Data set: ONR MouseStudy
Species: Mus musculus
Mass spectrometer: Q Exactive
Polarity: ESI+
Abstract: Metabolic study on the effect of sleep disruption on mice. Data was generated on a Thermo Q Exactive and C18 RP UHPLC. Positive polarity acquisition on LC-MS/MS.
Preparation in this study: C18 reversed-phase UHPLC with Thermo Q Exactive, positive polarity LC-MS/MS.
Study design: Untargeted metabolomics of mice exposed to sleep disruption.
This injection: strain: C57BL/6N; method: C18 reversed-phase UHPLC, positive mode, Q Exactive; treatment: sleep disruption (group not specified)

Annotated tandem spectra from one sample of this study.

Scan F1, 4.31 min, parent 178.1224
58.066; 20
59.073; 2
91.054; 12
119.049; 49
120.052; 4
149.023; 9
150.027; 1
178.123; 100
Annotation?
Ion formula C11H16NO+; adduct and structure open. Likely class: Benzene and substituted derivatives. Confidence 1.00.
Fragment ions: 58.066: C3H8N+ loss of C8H8O | 91.054: C7H7+ loss of C4H9NO | 119.049: C8H7O+ loss of C3H9N | 178.123: precursor
Possible structures for C11H16NO [M]+ (probability): (3-formylphenyl)methyl-trimethylazanium, C[N+](C)(C)Cc1cccc(C=O)c1, p=0.34 | (2-formylphenyl)methyl-trimethylazanium, C[N+](C)(C)Cc1ccccc1C=O, p=0.27 | trimethyl(phenacyl)azanium, C[N+](C)(C)CC(=O)c1ccccc1, p=0.16 | (4-formylphenyl)methyl-trimethylazanium, C[N+](C)(C)Cc1ccc(C=O)cc1, p=0.04 | other, p=0.19

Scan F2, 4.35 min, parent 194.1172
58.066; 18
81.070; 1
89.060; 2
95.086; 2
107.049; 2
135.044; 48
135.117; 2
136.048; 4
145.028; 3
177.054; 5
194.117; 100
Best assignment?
Ion formula C11H16NO2+; adduct and structure open. Confidence 1.00.
Fragment ions: 58.066: C3H8N+ loss of C8H8O2 | 135.044: C8H7O2+ loss of C3H9N | 194.117: precursor
Possible structures for C11H16NO2 [M]+ (probability): (4-carboxyphenyl)methyl-trimethylazanium, C[N+](C)(C)Cc1ccc(C(=O)O)cc1, p=0.15 | other, p=0.85

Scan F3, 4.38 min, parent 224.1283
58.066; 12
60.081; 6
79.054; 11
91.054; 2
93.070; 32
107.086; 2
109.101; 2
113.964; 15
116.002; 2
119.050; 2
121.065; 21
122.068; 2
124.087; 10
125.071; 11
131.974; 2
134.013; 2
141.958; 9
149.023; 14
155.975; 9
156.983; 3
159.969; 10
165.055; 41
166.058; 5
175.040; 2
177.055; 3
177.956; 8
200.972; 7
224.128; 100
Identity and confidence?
Ion formula C12H18NO3+; adduct and structure open. Confidence 1.00.
Fragment ions: 58.066: C3H8N+ loss of C9H10O3 | 60.081: C3H10N+ loss of C9H8O3 | 79.054: C6H7+ loss of C6H11NO3 | 91.054: C7H7+ loss of C5H11NO3 | 93.070: C7H9+ loss of C5H9NO3 | 107.086: C8H11+ loss of C4H7NO3 | 109.101: C8H13+ loss of C4H5NO3 | 119.050: C8H7O+ loss of C4H11NO2 | 121.065: C8H9O+ loss of C4H9NO2 | 165.055: C9H9O3+ loss of C3H9N | 224.128: precursor

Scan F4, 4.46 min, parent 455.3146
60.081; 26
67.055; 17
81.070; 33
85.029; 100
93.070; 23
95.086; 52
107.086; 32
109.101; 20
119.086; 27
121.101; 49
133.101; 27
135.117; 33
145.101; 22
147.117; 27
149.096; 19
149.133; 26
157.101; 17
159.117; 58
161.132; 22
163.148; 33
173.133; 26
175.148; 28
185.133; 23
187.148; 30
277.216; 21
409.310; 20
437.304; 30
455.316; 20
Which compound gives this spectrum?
Ion formula C29H43O4+; adduct and structure open. Confidence 0.97.
Fragment ions: 67.055: C5H7+ | 81.070: C6H9+ | 85.029: C4H5O2+ | 93.070: C7H9+ | 95.086: C7H11+ | 107.086: C8H11+ | 109.101: C8H13+ | 119.086: C9H11+ | 121.101: C9H13+ | 133.101: C10H13+ | 135.117: C10H15+ | 145.101: C11H13+ | 147.117: C11H15+ | 149.096: C10H13O+ | 149.133: C11H17+ | 157.101: C12H13+ | 159.117: C12H15+ | 161.132: C12H17+ | 163.148: C12H19+ | 173.133: C13H17+ | 175.148: C13H19+ | 185.133: C14H17+ | 187.148: C14H19+ | 277.216: C18H29O2+ loss of C11H14O2 | 409.310: C28H41O2+ loss of CH2O2 | 437.304: C29H41O3+ loss of H2O | 455.316: precursor

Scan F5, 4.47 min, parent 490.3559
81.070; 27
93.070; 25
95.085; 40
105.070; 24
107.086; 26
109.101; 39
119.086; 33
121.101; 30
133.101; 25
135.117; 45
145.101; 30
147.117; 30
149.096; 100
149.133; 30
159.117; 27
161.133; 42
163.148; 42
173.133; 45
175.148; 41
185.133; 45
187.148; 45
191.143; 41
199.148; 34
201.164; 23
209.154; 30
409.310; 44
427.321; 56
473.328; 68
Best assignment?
Ion C29H48NO5+, likely [M+NH4]+ of C29H44O5; structure open. Confidence 0.95.
Fragment ions: 81.070: C6H9+ | 93.070: C7H9+ | 95.085: C7H11+ | 105.070: C8H9+ | 107.086: C8H11+ | 109.101: C8H13+ | 119.086: C9H11+ | 121.101: C9H13+ | 133.101: C10H13+ | 135.117: C10H15+ | 145.101: C11H13+ | 147.117: C11H15+ | 149.096: C10H13O+ | 149.133: C11H17+ | 159.117: C12H15+ | 161.133: C12H17+ | 163.148: C12H19+ | 173.133: C13H17+ | 175.148: C13H19+ | 185.133: C14H17+ | 187.148: C14H19+ | 191.143: C13H19O+ | 199.148: C15H19+ | 201.164: C15H21+ | 209.154: C13H21O2+ | 409.310: C28H41O2+ loss of CH7NO3 | 427.321: C28H43O3+ loss of CH5NO2 | 473.328: C29H45O5+ loss of NH3

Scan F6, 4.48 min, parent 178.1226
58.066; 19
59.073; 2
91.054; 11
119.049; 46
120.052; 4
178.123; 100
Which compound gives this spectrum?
Ion formula C11H16NO+; adduct and structure open. Likely class: Benzene and substituted derivatives. Confidence 1.00.
Fragment ions: 58.066: C3H8N+ loss of C8H8O | 91.054: C7H7+ loss of C4H9NO | 119.049: C8H7O+ loss of C3H9N | 178.123: precursor
Possible structures for C11H16NO [M]+ (probability): (3-formylphenyl)methyl-trimethylazanium, C[N+](C)(C)Cc1cccc(C=O)c1, p=0.34 | (2-formylphenyl)methyl-trimethylazanium, C[N+](C)(C)Cc1ccccc1C=O, p=0.27 | trimethyl(phenacyl)azanium, C[N+](C)(C)CC(=O)c1ccccc1, p=0.16 | (4-formylphenyl)methyl-trimethylazanium, C[N+](C)(C)Cc1ccc(C=O)cc1, p=0.04 | other, p=0.19

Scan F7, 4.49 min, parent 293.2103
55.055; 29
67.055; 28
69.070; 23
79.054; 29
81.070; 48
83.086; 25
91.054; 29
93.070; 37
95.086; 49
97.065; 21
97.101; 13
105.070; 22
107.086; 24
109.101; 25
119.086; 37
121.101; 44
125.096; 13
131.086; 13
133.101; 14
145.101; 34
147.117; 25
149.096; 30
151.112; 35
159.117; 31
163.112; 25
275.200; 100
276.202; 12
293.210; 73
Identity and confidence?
Ion formula C18H29O3+; adduct and structure open. Likely class: Fatty Acyls. Confidence 1.00.
Fragment ions: 55.055: C4H7+ | 67.055: C5H7+ | 69.070: C5H9+ | 79.054: C6H7+ | 81.070: C6H9+ | 83.086: C6H11+ | 91.054: C7H7+ | 93.070: C7H9+ | 95.086: C7H11+ loss of C11H18O3 | 97.065: C6H9O+ loss of C12H20O2 | 97.101: C7H13+ loss of C11H16O3 | 105.070: C8H9+ loss of C10H20O3 | 107.086: C8H11+ loss of C10H18O3 | 109.101: C8H13+ loss of C10H16O3 | 119.086: C9H11+ loss of C9H18O3 | 121.101: C9H13+ loss of C9H16O3 | 125.096: C8H13O+ loss of C10H16O2 | 131.086: C10H11+ loss of C8H18O3 | 133.101: C10H13+ loss of C8H16O3 | 145.101: C11H13+ loss of C7H16O3 | 147.117: C11H15+ loss of C7H14O3 | 149.096: C10H13O+ loss of C8H16O2 | 151.112: C10H15O+ loss of C8H14O2 | 159.117: C12H15+ loss of C6H14O3 | 163.112: C11H15O+ loss of C7H14O2 | 275.200: C18H27O2+ loss of H2O | 293.210: precursor

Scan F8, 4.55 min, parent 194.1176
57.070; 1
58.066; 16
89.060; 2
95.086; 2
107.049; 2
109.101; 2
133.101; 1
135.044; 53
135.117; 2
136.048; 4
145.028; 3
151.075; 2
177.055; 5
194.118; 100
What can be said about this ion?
Ion formula C11H16NO2+; adduct and structure open. Confidence 1.00.
Fragment ions: 58.066: C3H8N+ loss of C8H8O2 | 107.049: C7H7O+ loss of C4H9NO | 135.044: C8H7O2+ loss of C3H9N | 151.075: C9H11O2+ loss of C2H5N | 194.118: precursor
Possible structures for C11H16NO2 [M]+ (probability): (4-carboxyphenyl)methyl-trimethylazanium, C[N+](C)(C)Cc1ccc(C(=O)O)cc1, p=0.15 | other, p=0.85

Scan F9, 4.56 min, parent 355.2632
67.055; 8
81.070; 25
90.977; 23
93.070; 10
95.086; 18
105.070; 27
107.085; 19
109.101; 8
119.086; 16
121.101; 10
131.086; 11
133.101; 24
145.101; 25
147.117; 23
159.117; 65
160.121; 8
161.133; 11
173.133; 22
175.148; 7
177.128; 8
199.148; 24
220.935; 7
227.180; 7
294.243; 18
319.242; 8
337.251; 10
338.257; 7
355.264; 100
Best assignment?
Ion formula C24H35O2+; adduct and structure open. Likely class: Steroids and steroid derivatives. Possibly formed in the source. Confidence 1.00.
Fragment ions: 67.055: C5H7+ | 81.070: C6H9+ | 93.070: C7H9+ | 95.086: C7H11+ | 105.070: C8H9+ | 107.085: C8H11+ | 109.101: C8H13+ | 119.086: C9H11+ | 121.101: C9H13+ | 131.086: C10H11+ | 133.101: C10H13+ | 145.101: C11H13+ | 147.117: C11H15+ | 159.117: C12H15+ loss of C12H20O2 | 161.133: C12H17+ loss of C12H18O2 | 173.133: C13H17+ loss of C11H18O2 | 175.148: C13H19+ loss of C11H16O2 | 177.128: C12H17O+ loss of C12H18O | 199.148: C15H19+ loss of C9H16O2 | 227.180: C17H23+ loss of C7H12O2 | 319.242: C24H31+ loss of 2 H2O | 355.264: precursor

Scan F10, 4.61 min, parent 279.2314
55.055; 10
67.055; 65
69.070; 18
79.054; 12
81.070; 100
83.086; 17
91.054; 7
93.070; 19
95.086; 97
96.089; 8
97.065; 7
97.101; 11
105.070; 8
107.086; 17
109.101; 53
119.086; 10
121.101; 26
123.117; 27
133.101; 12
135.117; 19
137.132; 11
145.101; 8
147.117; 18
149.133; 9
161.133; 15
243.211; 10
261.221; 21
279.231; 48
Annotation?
Ion formula C18H31O2+; adduct and structure open. Likely class: Fatty Acyls. Possibly formed in the source. Confidence 1.00.
Fragment ions: 55.055: C4H7+ | 67.055: C5H7+ | 69.070: C5H9+ | 79.054: C6H7+ | 81.070: C6H9+ loss of C12H22O2 | 83.086: C6H11+ loss of C12H20O2 | 91.054: C7H7+ loss of C11H24O2 | 93.070: C7H9+ loss of C11H22O2 | 95.086: C7H11+ loss of C11H20O2 | 97.065: C6H9O+ loss of C12H22O | 97.101: C7H13+ loss of C11H18O2 | 105.070: C8H9+ loss of C10H22O2 | 107.086: C8H11+ loss of C10H20O2 | 109.101: C8H13+ loss of C10H18O2 | 119.086: C9H11+ loss of C9H20O2 | 121.101: C9H13+ loss of C9H18O2 | 123.117: C9H15+ loss of C9H16O2 | 133.101: C10H13+ loss of C8H18O2 | 135.117: C10H15+ loss of C8H16O2 | 137.132: C10H17+ loss of C8H14O2 | 145.101: C11H13+ loss of C7H18O2 | 147.117: C11H15+ loss of C7H16O2 | 149.133: C11H17+ loss of C7H14O2 | 161.133: C12H17+ loss of C6H14O2 | 243.211: C18H27+ loss of 2 H2O | 261.221: C18H29O+ loss of H2O | 279.231: precursor

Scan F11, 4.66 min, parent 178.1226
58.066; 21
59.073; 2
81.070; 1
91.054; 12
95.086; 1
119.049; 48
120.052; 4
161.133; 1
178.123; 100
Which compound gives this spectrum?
Ion formula C11H16NO+; adduct and structure open. Likely class: Benzene and substituted derivatives. Confidence 1.00.
Fragment ions: 58.066: C3H8N+ loss of C8H8O | 91.054: C7H7+ loss of C4H9NO | 119.049: C8H7O+ loss of C3H9N | 178.123: precursor
Possible structures for C11H16NO [M]+ (probability): (3-formylphenyl)methyl-trimethylazanium, C[N+](C)(C)Cc1cccc(C=O)c1, p=0.34 | (2-formylphenyl)methyl-trimethylazanium, C[N+](C)(C)Cc1ccccc1C=O, p=0.27 | trimethyl(phenacyl)azanium, C[N+](C)(C)CC(=O)c1ccccc1, p=0.16 | (4-formylphenyl)methyl-trimethylazanium, C[N+](C)(C)Cc1ccc(C=O)cc1, p=0.04 | other, p=0.19

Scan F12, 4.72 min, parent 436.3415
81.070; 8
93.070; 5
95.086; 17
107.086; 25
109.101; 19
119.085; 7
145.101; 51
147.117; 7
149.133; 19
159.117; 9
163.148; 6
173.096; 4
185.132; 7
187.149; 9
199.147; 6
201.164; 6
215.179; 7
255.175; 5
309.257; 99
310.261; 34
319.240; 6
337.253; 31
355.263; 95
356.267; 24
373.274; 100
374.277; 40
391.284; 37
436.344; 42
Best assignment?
Ion formula C26H46NO4+; adduct and structure open. Likely class: Steroids and steroid derivatives. Confidence 0.91.
Fragment ions: 81.070: C6H9+ | 93.070: C7H9+ | 95.086: C7H11+ | 107.086: C8H11+ | 109.101: C8H13+ | 119.085: C9H11+ | 145.101: C11H13+ | 147.117: C11H15+ | 149.133: C11H17+ | 159.117: C12H15+ | 163.148: C12H19+ | 173.096: C12H13O+ | 185.132: C14H17+ | 187.149: C14H19+ | 201.164: C15H21+ | 215.179: C16H23+ | 309.257: C23H33+ loss of C3H13NO4 | 337.253: C24H33O+ loss of C2H13NO3 | 355.263: C24H35O2+ loss of C2H11NO2 | 373.274: C24H37O3+ loss of C2H9NO | 391.284: C24H39O4+ loss of C2H7N | 436.344: precursor

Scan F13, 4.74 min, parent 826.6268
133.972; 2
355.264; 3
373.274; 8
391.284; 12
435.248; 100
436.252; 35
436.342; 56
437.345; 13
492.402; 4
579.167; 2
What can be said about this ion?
Unknown.

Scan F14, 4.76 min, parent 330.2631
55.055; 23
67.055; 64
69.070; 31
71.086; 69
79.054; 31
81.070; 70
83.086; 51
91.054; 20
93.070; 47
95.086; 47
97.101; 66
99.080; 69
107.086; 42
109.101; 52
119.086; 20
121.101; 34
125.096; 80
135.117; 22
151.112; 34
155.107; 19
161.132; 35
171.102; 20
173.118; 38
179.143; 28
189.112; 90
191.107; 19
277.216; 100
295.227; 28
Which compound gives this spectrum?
Ion formula C18H36NO4+; adduct and structure open. Confidence 1.00.
Fragment ions: 55.055: C4H7+ | 67.055: C5H7+ | 69.070: C5H9+ | 71.086: C5H11+ | 79.054: C6H7+ | 81.070: C6H9+ | 83.086: C6H11+ | 91.054: C7H7+ | 93.070: C7H9+ | 95.086: C7H11+ | 97.101: C7H13+ | 99.080: C6H11O+ | 107.086: C8H11+ | 109.101: C8H13+ | 119.086: C9H11+ | 121.101: C9H13+ | 125.096: C8H13O+ | 135.117: C10H15+ loss of C8H21NO4 | 151.112: C10H15O+ loss of C8H21NO3 | 155.107: C9H15O2+ loss of C9H21NO2 | 161.132: C12H17+ loss of C6H19NO4 | 171.102: C9H15O3+ loss of C9H21NO | 173.118: C9H17O3+ loss of C9H19NO | 179.143: C12H19O+ loss of C6H17NO3 | 189.112: C9H17O4+ loss of C9H19N | 277.216: C18H29O2+ loss of 2 H2O + NH3 | 295.227: C18H31O3+ loss of H2O + NH3

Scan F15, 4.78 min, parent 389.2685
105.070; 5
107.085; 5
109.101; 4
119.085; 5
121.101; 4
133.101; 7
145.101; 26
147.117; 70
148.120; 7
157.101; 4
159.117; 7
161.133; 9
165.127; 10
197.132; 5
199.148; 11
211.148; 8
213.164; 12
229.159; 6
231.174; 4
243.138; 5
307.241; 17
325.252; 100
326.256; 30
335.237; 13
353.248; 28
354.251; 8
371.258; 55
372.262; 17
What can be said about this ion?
Ion formula C24H37O4+; adduct and structure open. Likely class: Steroids and steroid derivatives. Confidence 1.00.
Fragment ions: 105.070: C8H9+ | 107.085: C8H11+ | 109.101: C8H13+ | 119.085: C9H11+ | 121.101: C9H13+ | 133.101: C10H13+ | 145.101: C11H13+ | 147.117: C11H15+ | 157.101: C12H13+ | 159.117: C12H15+ | 161.133: C12H17+ | 165.127: C11H17O+ | 197.132: C15H17+ loss of C9H20O4 | 199.148: C15H19+ loss of C9H18O4 | 211.148: C16H19+ loss of C8H18O4 | 213.164: C16H21+ loss of C8H16O4 | 229.159: C16H21O+ loss of C8H16O3 | 231.174: C16H23O+ loss of C8H14O3 | 243.138: C16H19O2+ loss of C8H18O2 | 307.241: C23H31+ loss of CH6O4 | 325.252: C23H33O+ loss of CH2O2 + H2O | 335.237: C24H31O+ loss of 3 H2O | 353.248: C24H33O2+ loss of 2 H2O | 371.258: C24H35O3+ loss of H2O

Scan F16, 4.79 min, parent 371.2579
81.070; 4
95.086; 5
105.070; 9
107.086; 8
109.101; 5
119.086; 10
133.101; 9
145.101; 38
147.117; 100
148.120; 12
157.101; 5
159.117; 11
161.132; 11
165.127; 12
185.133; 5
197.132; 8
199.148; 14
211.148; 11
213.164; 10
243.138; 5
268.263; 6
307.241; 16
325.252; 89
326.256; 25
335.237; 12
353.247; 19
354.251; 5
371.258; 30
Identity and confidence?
Ion formula C24H35O3+; adduct and structure open. Likely class: Steroids and steroid derivatives. Confidence 1.00.
Fragment ions: 81.070: C6H9+ | 95.086: C7H11+ | 105.070: C8H9+ | 107.086: C8H11+ | 109.101: C8H13+ | 119.086: C9H11+ | 133.101: C10H13+ | 145.101: C11H13+ | 147.117: C11H15+ | 157.101: C12H13+ | 159.117: C12H15+ | 161.132: C12H17+ | 165.127: C11H17O+ | 185.133: C14H17+ loss of C10H18O3 | 197.132: C15H17+ loss of C9H18O3 | 199.148: C15H19+ loss of C9H16O3 | 211.148: C16H19+ loss of C8H16O3 | 213.164: C16H21+ loss of C8H14O3 | 243.138: C16H19O2+ loss of C8H16O | 307.241: C23H31+ loss of CH2O2 + H2O | 325.252: C23H33O+ loss of CH2O2 | 335.237: C24H31O+ loss of 2 H2O | 353.247: C24H33O2+ loss of H2O | 371.258: precursor

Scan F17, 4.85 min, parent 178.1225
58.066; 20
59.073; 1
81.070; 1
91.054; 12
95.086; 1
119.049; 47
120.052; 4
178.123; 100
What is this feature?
Ion formula C11H16NO+; adduct and structure open. Likely class: Benzene and substituted derivatives. Confidence 1.00.
Fragment ions: 58.066: C3H8N+ loss of C8H8O | 91.054: C7H7+ loss of C4H9NO | 119.049: C8H7O+ loss of C3H9N | 178.123: precursor
Possible structures for C11H16NO [M]+ (probability): (3-formylphenyl)methyl-trimethylazanium, C[N+](C)(C)Cc1cccc(C=O)c1, p=0.34 | (2-formylphenyl)methyl-trimethylazanium, C[N+](C)(C)Cc1ccccc1C=O, p=0.27 | trimethyl(phenacyl)azanium, C[N+](C)(C)CC(=O)c1ccccc1, p=0.16 | (4-formylphenyl)methyl-trimethylazanium, C[N+](C)(C)Cc1ccc(C=O)cc1, p=0.04 | other, p=0.19

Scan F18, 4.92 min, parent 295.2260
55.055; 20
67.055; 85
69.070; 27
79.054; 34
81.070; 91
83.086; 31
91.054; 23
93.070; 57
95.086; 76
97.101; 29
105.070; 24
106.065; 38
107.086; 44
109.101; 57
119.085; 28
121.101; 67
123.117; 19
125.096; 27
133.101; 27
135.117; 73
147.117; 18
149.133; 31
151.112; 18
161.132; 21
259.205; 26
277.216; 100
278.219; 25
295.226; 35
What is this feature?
Ion formula C18H31O3+; adduct and structure open. Confidence 1.00.
Fragment ions: 55.055: C4H7+ | 67.055: C5H7+ | 69.070: C5H9+ | 79.054: C6H7+ | 81.070: C6H9+ | 83.086: C6H11+ | 91.054: C7H7+ | 93.070: C7H9+ | 95.086: C7H11+ | 97.101: C7H13+ loss of C11H18O3 | 105.070: C8H9+ loss of C10H22O3 | 107.086: C8H11+ loss of C10H20O3 | 109.101: C8H13+ loss of C10H18O3 | 119.085: C9H11+ loss of C9H20O3 | 121.101: C9H13+ loss of C9H18O3 | 123.117: C9H15+ loss of C9H16O3 | 125.096: C8H13O+ loss of C10H18O2 | 133.101: C10H13+ loss of C8H18O3 | 135.117: C10H15+ loss of C8H16O3 | 147.117: C11H15+ loss of C7H16O3 | 149.133: C11H17+ loss of C7H14O3 | 151.112: C10H15O+ loss of C8H16O2 | 161.132: C12H17+ loss of C6H14O3 | 259.205: C18H27O+ loss of 2 H2O | 277.216: C18H29O2+ loss of H2O | 295.226: precursor

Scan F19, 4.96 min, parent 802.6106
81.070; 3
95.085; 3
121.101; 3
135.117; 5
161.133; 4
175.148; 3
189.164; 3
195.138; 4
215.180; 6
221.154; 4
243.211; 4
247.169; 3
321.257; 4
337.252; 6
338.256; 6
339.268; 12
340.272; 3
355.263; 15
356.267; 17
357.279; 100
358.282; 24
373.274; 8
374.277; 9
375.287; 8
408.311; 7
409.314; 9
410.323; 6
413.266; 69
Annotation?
No confident match or formula.

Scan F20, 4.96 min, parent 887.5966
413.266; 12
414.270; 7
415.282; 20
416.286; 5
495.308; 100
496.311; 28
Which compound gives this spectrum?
Unassigned.

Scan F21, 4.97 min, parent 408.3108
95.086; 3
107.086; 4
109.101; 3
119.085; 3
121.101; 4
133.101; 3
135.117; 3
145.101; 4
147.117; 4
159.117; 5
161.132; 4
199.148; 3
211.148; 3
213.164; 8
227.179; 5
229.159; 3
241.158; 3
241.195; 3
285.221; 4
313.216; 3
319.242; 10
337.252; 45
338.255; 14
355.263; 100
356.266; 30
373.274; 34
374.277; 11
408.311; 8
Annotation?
Ion formula C24H42NO4+; adduct and structure open. Likely class: Steroids and steroid derivatives. Confidence 1.00.
Fragment ions: 121.101: C9H13+ | 147.117: C11H15+ | 159.117: C12H15+ | 213.164: C16H21+ loss of C8H21NO4 | 319.242: C24H31+ loss of H11NO4 | 337.252: C24H33O+ loss of H9NO3 | 355.263: C24H35O2+ loss of 2 H2O + NH3 | 373.274: C24H37O3+ loss of H2O + NH3 | 408.311: precursor

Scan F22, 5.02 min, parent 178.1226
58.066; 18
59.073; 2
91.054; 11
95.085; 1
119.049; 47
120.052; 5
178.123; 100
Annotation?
Ion formula C11H16NO+; adduct and structure open. Likely class: Benzene and substituted derivatives. Confidence 1.00.
Fragment ions: 58.066: C3H8N+ loss of C8H8O | 91.054: C7H7+ loss of C4H9NO | 119.049: C8H7O+ loss of C3H9N | 178.123: precursor
Possible structures for C11H16NO [M]+ (probability): (3-formylphenyl)methyl-trimethylazanium, C[N+](C)(C)Cc1cccc(C=O)c1, p=0.34 | (2-formylphenyl)methyl-trimethylazanium, C[N+](C)(C)Cc1ccccc1C=O, p=0.27 | trimethyl(phenacyl)azanium, C[N+](C)(C)CC(=O)c1ccccc1, p=0.16 | (4-formylphenyl)methyl-trimethylazanium, C[N+](C)(C)Cc1ccc(C=O)cc1, p=0.04 | other, p=0.19

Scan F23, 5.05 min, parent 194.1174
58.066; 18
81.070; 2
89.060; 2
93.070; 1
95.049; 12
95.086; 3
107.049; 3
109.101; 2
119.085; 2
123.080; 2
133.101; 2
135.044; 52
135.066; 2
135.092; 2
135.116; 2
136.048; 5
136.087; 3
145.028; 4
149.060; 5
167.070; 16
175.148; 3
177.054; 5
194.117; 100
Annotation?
Ion formula C11H16NO2+; adduct and structure open. Confidence 0.97.
Fragment ions: 58.066: C3H8N+ loss of C8H8O2 | 95.049: C6H7O+ loss of C5H9NO | 95.086: C7H11+ loss of C4H5NO2 | 107.049: C7H7O+ loss of C4H9NO | 123.080: C8H11O+ loss of C3H5NO | 133.101: C10H13+ loss of CH3NO2 | 135.044: C8H7O2+ loss of C3H9N | 135.116: C10H15+ loss of CHNO2 | 149.060: C9H9O2+ loss of C2H7N | 194.117: precursor

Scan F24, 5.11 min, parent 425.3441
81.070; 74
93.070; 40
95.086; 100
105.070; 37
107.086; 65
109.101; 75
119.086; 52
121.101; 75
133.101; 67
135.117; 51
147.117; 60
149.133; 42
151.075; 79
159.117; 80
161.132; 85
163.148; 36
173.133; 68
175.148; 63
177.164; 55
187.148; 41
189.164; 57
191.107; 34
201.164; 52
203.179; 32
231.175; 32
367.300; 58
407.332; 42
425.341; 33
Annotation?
Ion formula C29H45O2+; adduct and structure open. Likely class: Steroids and steroid derivatives. Confidence 0.99.
Fragment ions: 81.070: C6H9+ | 93.070: C7H9+ | 95.086: C7H11+ | 105.070: C8H9+ | 107.086: C8H11+ | 109.101: C8H13+ | 119.086: C9H11+ | 121.101: C9H13+ | 133.101: C10H13+ | 135.117: C10H15+ | 147.117: C11H15+ | 149.133: C11H17+ | 151.075: C9H11O2+ | 159.117: C12H15+ | 161.132: C12H17+ | 163.148: C12H19+ | 173.133: C13H17+ | 175.148: C13H19+ | 177.164: C13H21+ | 187.148: C14H19+ | 189.164: C14H21+ | 191.107: C12H15O2+ | 201.164: C15H21+ | 203.179: C15H23+ | 231.175: C16H23O+ loss of C13H22O | 367.300: C26H39O+ loss of C3H6O | 407.332: C29H43O+ loss of H2O | 425.341: precursor

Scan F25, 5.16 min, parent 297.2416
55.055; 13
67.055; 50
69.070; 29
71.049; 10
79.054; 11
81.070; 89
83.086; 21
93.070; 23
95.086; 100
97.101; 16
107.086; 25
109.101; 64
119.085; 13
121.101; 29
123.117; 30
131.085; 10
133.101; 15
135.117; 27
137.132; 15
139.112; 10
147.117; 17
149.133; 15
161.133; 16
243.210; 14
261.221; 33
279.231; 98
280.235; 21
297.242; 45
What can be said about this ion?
Ion formula C18H33O3+; adduct and structure open. Confidence 1.00.
Fragment ions: 55.055: C4H7+ | 67.055: C5H7+ | 69.070: C5H9+ | 71.049: C4H7O+ | 79.054: C6H7+ | 81.070: C6H9+ | 83.086: C6H11+ | 93.070: C7H9+ | 95.086: C7H11+ | 97.101: C7H13+ | 107.086: C8H11+ loss of C10H22O3 | 109.101: C8H13+ loss of C10H20O3 | 119.085: C9H11+ loss of C9H22O3 | 121.101: C9H13+ loss of C9H20O3 | 123.117: C9H15+ loss of C9H18O3 | 131.085: C10H11+ loss of C8H22O3 | 133.101: C10H13+ loss of C8H20O3 | 135.117: C10H15+ loss of C8H18O3 | 137.132: C10H17+ loss of C8H16O3 | 139.112: C9H15O+ loss of C9H18O2 | 147.117: C11H15+ loss of C7H18O3 | 149.133: C11H17+ loss of C7H16O3 | 161.133: C12H17+ loss of C6H16O3 | 243.210: C18H27+ loss of 3 H2O | 261.221: C18H29O+ loss of 2 H2O | 279.231: C18H31O2+ loss of H2O | 297.242: precursor
